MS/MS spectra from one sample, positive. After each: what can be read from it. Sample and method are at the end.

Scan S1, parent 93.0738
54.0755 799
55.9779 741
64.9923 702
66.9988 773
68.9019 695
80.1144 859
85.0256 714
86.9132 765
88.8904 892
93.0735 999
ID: Not annotated. tR 9.3 min. CE 57.

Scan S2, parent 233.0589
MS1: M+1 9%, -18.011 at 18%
53.0389 31
56.0499 32
58.9952 44 C2H3S+ (loss of C6H10N2O4)
68.0495 116 C4H6N+ (loss of C4H7NO4S)
70.0651 74 C4H8N+ (loss of C4H5NO4S)
80.0495 51 C5H6N+ (loss of C3H7NO4S)
81.0573 30
85.0107 65 C4H5S+ (loss of C4H8N2O4)
95.0495 52 C6H7O+ (loss of C2H6N2O3S)
95.0605 32
97.0102 32
97.0760 25
100.0216 51 C4H6NS+ (loss of C4H7NO4)
112.0216 706 C5H6NS+ (loss of C3H7NO4)
125.0708 269 C6H9N2O+ (loss of C2H4O3S)
141.0658 45 C6H9N2O2+ (loss of C2H4O2S)
153.0659 27
160.0229 40
169.0606 999 C7H9N2O3+ (loss of CH4OS)
215.0482 239 C8H11N2O3S+ (loss of H2O)
216.0856 33
230.7908 25
ID: Composition C8H13N2O4S+; not identified further. Likely class: Carboxylic acids and derivatives. (p = 0.99). tR 9.3 min. CE 57.

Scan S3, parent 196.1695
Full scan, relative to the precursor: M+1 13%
53.0388 8 C4H5+ (loss of C8H17NO)
55.0181 9 C3H3O+ (loss of C9H19N)
55.0544 60 C4H7+ (loss of C8H15NO)
56.0497 7 C3H6N+ (loss of C9H16O)
65.0387 6 C5H5+ (loss of C7H17NO)
67.0543 56 C5H7+ (loss of C7H15NO)
69.0700 21 C5H9+ (loss of C7H13NO)
70.0651 12 C4H8N+ (loss of C8H14O)
79.0542 24 C6H7+ (loss of C6H15NO)
81.0699 52 C6H9+ (loss of C6H13NO)
83.0855 9 C6H11+ (loss of C6H11NO)
84.0443 33 C4H6NO+ (loss of C8H16)
84.0806 11 C5H10N+ (loss of C7H12O)
91.0542 14 C7H7+ (loss of C5H15NO)
93.0698 10 C7H9+ (loss of C5H13NO)
95.0855 42 C7H11+ (loss of C5H11NO)
97.0649 6 C6H9O+ (loss of C6H13N)
98.0962 6 C6H12N+ (loss of C6H10O)
105.0697 6 C8H9+ (loss of C4H13NO)
107.0858 5 C8H11+ (loss of C4H11NO)
119.0860 6 C9H11+ (loss of C3H11NO)
149.1322 7 C11H17+ (loss of CH5NO)
161.1323 5 C12H17+ (loss of H2O + NH3)
178.1584 7 C12H20N+ (loss of H2O)
196.1695 999 precursor
ID: Ion C12H22NO+, likely [M+H]+ of C12H21NO; structure open. (p = 0.74). tR 9.3 min. CE 57.
Possible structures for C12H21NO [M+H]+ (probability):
- 5-[(E)-oct-1-enyl]pyrrolidin-2-one, CCCCCCC=CC1CCC(=O)N1 (0.16)
- none of these (0.84)

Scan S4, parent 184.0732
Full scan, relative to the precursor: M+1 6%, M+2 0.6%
56.0496 38 C3H6N+ (loss of C2H9O4P)
58.0655 25 C3H8N+ (loss of C2H7O4P)
60.0809 110 C3H10N+ (loss of C2H5O4P)
71.0730 153
86.0964 541 C5H12N+ (loss of H3PO4)
98.9842 305 H4O4P+ (loss of C5H11N)
104.1068 23 C5H14NO+ (loss of HPO3)
124.9998 420 C2H6O4P+ (loss of C3H9N)
184.0732 999 precursor
ID: Composition C5H15NO4P+; not identified further. (p = 1.00). tR 9.3 min. CE 57.

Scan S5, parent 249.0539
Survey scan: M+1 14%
56.0496 58 C3H6N+ (loss of C5H7NO5S)
58.9952 639 C2H3S+ (loss of C6H10N2O5)
73.0027 34
76.0392 44 C2H6NO2+ (loss of C6H7NO3S)
79.1037 32
86.9901 47 C3H3OS+ (loss of C5H10N2O4)
88.0390 74 C3H6NO2+ (loss of C5H7NO3S)
100.0216 542 C4H6NS+ (loss of C4H7NO5)
116.0166 297 C4H6NOS+ (loss of C4H7NO4)
144.0114 80 C5H6NO2S+ (loss of C3H7NO3)
146.0271 211 C5H8NO2S+ (loss of C3H5NO3)
157.0433 37
161.0956 109
162.0217 131 C5H8NO3S+ (loss of C3H5NO2)
164.8396 29
192.9902 40
203.0271 67
203.0483 999 C7H11N2O3S+ (loss of CH2O2)
220.0300 37
249.0542 346 precursor
ID: Ion C8H13N2O5S+, likely [M+H]+ of C8H12N2O5S; structure open. Likely class: Carboxylic acids and derivatives. (p = 0.98). tR 9.3 min. CE 57.
Possible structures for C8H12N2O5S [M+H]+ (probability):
- CC1(C(=O)O)NC(C(=O)NCC(=O)O)CS1 (in silico) (0.17)
- O=C(O)CNC(=O)C1CSCC(C(=O)O)N1 (in silico) (0.03)
- none of these (0.80)

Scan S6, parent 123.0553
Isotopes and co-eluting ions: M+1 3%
53.0388 40 C4H5+ (loss of C2H2N2O)
58.0653 18
78.0339 24 C5H4N+ (loss of CH3NO)
78.0626 19
80.0495 400 C5H6N+ (loss of HNCO)
96.0444 133 C5H6NO+ (loss of HCN)
106.0285 9 C6H4NO+ (loss of NH3)
117.1021 15
123.0553 999 precursor
ID: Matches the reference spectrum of Nicotinamide. Formula C6H6N2O, ion [M+H]+, structure N=C(O)c1cccnc1. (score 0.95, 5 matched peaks). tR 9.3 min. CE 57.

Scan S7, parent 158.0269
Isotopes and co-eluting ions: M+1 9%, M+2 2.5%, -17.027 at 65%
50.0154 39
51.0232 114 C4H3+ (loss of C2H5NO2S)
53.0388 484 C4H5+ (loss of C2H3NO2S)
55.0180 23 C3H3O+ (loss of C3H5NOS)
77.0386 198 C6H5+ phenyl
81.0335 43 C5H5O+ (loss of CH3NOS)
95.0491 999 C6H7O+ (loss of HNOS)
105.0447 439
141.0004 506 C6H5O2S+ (loss of NH3)
158.0271 32 precursor
ID: C6H7NO2S, seen as [M+H]+. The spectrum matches Benzenesulfonamide, N=S(=O)(O)c1ccccc1 (MSI level 2). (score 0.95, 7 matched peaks). tR 9.3 min. CE 57.

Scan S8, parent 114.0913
55.0544 30 C4H7+ (loss of C2H5NO)
68.0493 47 C4H6N+ (loss of C2H6O)
69.0699 108 C5H9+ (loss of CH3NO)
79.0543 92 C6H7+ (loss of H2O + NH3)
86.0603 39 C4H8NO+ (loss of C2H4)
86.8734 35
96.0807 67 C6H10N+ (loss of H2O)
97.1015 37
114.0913 999 precursor
ID: Composition C6H12NO+; not identified further. (p = 1.00). tR 9.3 min. CE 57.

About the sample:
Organism or sample type: Homo sapiens
Mass spectrometer: Thermo Q Exactive HF hybrid Orbitrap
Study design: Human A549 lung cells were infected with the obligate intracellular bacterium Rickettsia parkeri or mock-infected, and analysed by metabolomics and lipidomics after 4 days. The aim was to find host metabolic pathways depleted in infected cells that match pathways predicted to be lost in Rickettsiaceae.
Material: A549 cells
Time: 4 days
Treatment: mock infection (DMEM only)
Strain: A549
Sample metadata: genotype: Human
Project: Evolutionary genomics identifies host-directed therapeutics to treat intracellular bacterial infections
